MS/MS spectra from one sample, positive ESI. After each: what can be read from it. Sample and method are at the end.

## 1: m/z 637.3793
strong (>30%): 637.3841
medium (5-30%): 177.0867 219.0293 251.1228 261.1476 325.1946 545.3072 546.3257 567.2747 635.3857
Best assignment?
Not annotated. Retention 615 s.

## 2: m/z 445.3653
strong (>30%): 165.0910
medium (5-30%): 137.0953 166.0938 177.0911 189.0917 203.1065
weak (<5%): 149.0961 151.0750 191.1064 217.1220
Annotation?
Peaks explained: 203.1065 C13H15O2+, 177.0911 C11H13O2+, 165.0910 C10H13O2+, 137.0953 C9H13O+. The ion is C29H49O3+. Class: Prenol lipids. Retention 629 s.

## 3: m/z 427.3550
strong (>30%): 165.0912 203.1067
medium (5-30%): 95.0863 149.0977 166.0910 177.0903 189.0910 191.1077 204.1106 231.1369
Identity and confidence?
Main product ions: 203.1067 C13H15O2+, 189.0910 C12H13O2+, 165.0912 C10H13O2+. The ion is C29H47O2+. Class: Prenol lipids. Retention 630 s.
Candidates, with the chance of each: CC(C)=CCCC(C)=CCCC(C)CCCC1(C)CCc2c(C)c(O)c(C)c(C)c2O1 as [M+H]+ 14%; Cc1c(C)c2c(c(C)c1O)CC(=O)C(C)(CCCC(C)CCCC(C)CCCC(C)C)O2 as [M+H-H2O]+ 7%; something else 79%

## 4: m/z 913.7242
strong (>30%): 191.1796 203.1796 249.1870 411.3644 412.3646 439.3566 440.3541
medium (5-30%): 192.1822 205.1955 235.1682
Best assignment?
Main product ions: 439.3566 C30H47O2+, 191.1796 C14H23+. The ion is C60H97O6+. Retention 647 s.

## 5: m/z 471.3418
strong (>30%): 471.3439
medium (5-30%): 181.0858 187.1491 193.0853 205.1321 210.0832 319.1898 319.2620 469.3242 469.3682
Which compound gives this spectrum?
No confident match or formula. Retention 653 s.

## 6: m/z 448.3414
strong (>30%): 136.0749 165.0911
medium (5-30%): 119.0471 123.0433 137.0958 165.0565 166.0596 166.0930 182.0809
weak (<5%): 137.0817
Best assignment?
Fragment formulas: 165.0911 C10H13O2+, 137.0958 C9H13O+, 136.0749 C8H10NO+, 123.0433 C7H7O2+. The ion is C27H46NO4+. Retention 664 s.

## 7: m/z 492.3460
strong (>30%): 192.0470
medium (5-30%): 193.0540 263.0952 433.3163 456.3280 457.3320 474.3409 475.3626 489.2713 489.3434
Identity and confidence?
Unknown. Retention 665 s.

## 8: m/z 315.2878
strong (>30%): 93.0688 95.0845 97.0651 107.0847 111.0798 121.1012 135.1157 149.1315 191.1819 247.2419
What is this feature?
Ion C19H39O3+, likely [M+H]+ of C19H38O3; structure open. Retention 670 s.

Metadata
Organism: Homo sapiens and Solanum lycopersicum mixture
Instrument: maXis
This injection: serum percent: 0; extract: 70/30 methanol/water, SPE Oasis HLB; material: mixture of human serum (NIST SRM 1950), human fecal extracts and tomato seedling extract
Study: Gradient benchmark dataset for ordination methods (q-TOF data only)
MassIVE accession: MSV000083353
